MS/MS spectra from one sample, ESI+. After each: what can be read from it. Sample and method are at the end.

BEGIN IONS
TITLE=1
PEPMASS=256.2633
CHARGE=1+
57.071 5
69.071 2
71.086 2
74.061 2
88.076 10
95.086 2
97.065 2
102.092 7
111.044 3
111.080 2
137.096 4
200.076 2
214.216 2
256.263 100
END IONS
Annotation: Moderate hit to Palmitamide, CCCCCCCCCCCCCCCC(N)=O; C16H33NO as [M+H]+. The formula is firmer than the structure. Shorthand FA 16:0 amide. Branching and double-bond position are not determined by this spectrum. Compound class: Lipids and lipid-like molecules / Fatty Acyls. Observed at 699 s.
Annotated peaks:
- m/z 57.071 C4H9+
- m/z 69.071 C5H9+
- m/z 71.086 C5H11+
- m/z 74.061 C3H8NO+
- m/z 88.076 C4H10NO+
- m/z 95.086 C7H11+
- m/z 102.092 C5H12NO+
- m/z 256.263 C16H34NO+ precursor

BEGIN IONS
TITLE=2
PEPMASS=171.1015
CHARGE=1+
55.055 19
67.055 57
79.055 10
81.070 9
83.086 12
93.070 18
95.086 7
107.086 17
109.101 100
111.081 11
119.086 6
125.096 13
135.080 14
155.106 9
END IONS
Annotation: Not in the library, but it fragments like 6-[(2Z)-pent-2-en-1-yl]oxan-2-one (CCC=CCC1CCCC(=O)O1) offset by +1.9793 = +O -CH2. Ion C9H15O3+, neutral C9H14O3. The scaffold is a hypothesis. Observed at 716 s.
Annotated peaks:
- m/z 55.055 C4H7+
- m/z 67.055 C5H7+
- m/z 79.055 C6H7+
- m/z 81.070 C6H9+
- m/z 83.086 C6H11+
- m/z 93.070 C7H9+
- m/z 95.086 C7H11+
- m/z 107.086 C8H11+
- m/z 109.101 C8H13+
- m/z 111.081 C7H11O+
- m/z 135.080 C9H11O+

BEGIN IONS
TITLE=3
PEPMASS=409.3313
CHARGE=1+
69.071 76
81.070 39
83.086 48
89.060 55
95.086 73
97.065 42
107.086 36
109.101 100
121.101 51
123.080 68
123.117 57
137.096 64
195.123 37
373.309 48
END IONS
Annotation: Ion formula C25H45O4+; adduct and structure open. Estimated probability 0.94. Observed at 716 s.
Annotated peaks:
- m/z 69.071 C5H9+
- m/z 81.070 C6H9+
- m/z 83.086 C6H11+
- m/z 95.086 C7H11+
- m/z 97.065 C6H9O+
- m/z 107.086 C8H11+
- m/z 109.101 C8H13+
- m/z 373.309 C25H41O2+

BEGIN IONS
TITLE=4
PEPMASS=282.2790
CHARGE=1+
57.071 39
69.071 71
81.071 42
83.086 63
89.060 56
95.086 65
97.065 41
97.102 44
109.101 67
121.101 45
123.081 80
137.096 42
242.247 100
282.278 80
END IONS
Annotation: Ion formula C18H36NO+; adduct and structure open. Estimated probability 1.00. Observed at 726 s.
Annotated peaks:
- m/z 57.071 C4H9+
- m/z 69.071 C5H9+
- m/z 81.071 C6H9+
- m/z 83.086 C6H11+
- m/z 95.086 C7H11+
- m/z 97.065 C6H9O+
- m/z 97.102 C7H13+
- m/z 109.101 C8H13+
- m/z 242.247 C15H32NO+
- m/z 282.278 C18H36NO+ precursor

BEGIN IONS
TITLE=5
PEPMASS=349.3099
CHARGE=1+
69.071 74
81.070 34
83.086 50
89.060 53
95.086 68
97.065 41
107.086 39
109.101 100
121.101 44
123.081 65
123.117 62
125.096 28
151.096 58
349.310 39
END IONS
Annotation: Ion formula C23H41O2+; adduct and structure open. Estimated probability 0.99. Observed at 733 s.
Annotated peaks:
- m/z 69.071 C5H9+
- m/z 81.070 C6H9+
- m/z 83.086 C6H11+
- m/z 95.086 C7H11+
- m/z 97.065 C6H9O+
- m/z 107.086 C8H11+
- m/z 109.101 C8H13+
- m/z 349.310 C23H41O2+ precursor

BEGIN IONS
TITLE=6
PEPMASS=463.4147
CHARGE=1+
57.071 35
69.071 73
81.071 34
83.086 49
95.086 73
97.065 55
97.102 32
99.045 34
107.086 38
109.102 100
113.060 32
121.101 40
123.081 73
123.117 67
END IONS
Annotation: Tentative composition C30H55O3+. Estimated probability 0.88. Observed at 771 s.
Annotated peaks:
- m/z 57.071 C4H9+
- m/z 69.071 C5H9+
- m/z 81.071 C6H9+
- m/z 83.086 C6H11+
- m/z 95.086 C7H11+
- m/z 97.065 C6H9O+
- m/z 97.102 C7H13+
- m/z 99.045 C5H7O2+
- m/z 107.086 C8H11+
- m/z 109.102 C8H13+
- m/z 113.060 C6H9O2+

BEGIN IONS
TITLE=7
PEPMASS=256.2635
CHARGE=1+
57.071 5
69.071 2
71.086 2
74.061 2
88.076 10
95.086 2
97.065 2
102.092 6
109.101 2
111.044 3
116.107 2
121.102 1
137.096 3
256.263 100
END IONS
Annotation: Formula C16H33NO, ion [M+H]+. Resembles Palmitamide (CCCCCCCCCCCCCCCC(N)=O) but not peak for peak; possibly an isomer. Shorthand FA 16:0 amide. Chain isomers are possible. Class: Lipids and lipid-like molecules > Fatty Acyls. Observed at 778 s.
Annotated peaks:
- m/z 57.071 C4H9+
- m/z 69.071 C5H9+
- m/z 71.086 C5H11+
- m/z 74.061 C3H8NO+
- m/z 88.076 C4H10NO+
- m/z 95.086 C7H11+
- m/z 97.065 C6H9O+
- m/z 102.092 C5H12NO+
- m/z 116.107 C6H14NO+
- m/z 256.263 C16H34NO+ precursor

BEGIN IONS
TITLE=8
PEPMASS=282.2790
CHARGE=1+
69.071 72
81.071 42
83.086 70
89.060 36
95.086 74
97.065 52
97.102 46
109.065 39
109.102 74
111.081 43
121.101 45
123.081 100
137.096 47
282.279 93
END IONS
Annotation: Ion formula C18H36NO+; adduct and structure open. May be an in-source fragment. Estimated probability 1.00. Observed at 802 s.
Annotated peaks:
- m/z 69.071 C5H9+
- m/z 81.071 C6H9+
- m/z 83.086 C6H11+
- m/z 95.086 C7H11+
- m/z 97.065 C6H9O+
- m/z 97.102 C7H13+
- m/z 109.065 C7H9O+
- m/z 109.102 C8H13+
- m/z 111.081 C7H11O+
- m/z 282.279 C18H36NO+ precursor

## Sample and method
Source given for the study: environmental samples
Preparation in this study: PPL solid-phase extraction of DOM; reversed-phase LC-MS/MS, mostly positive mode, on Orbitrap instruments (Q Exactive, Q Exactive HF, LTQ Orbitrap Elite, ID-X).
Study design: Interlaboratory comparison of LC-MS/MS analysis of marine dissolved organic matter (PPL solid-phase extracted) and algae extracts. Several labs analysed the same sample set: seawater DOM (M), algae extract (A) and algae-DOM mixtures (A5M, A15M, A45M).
Run details: method: laboratory 12; extract: PPL solid-phase extraction
Title: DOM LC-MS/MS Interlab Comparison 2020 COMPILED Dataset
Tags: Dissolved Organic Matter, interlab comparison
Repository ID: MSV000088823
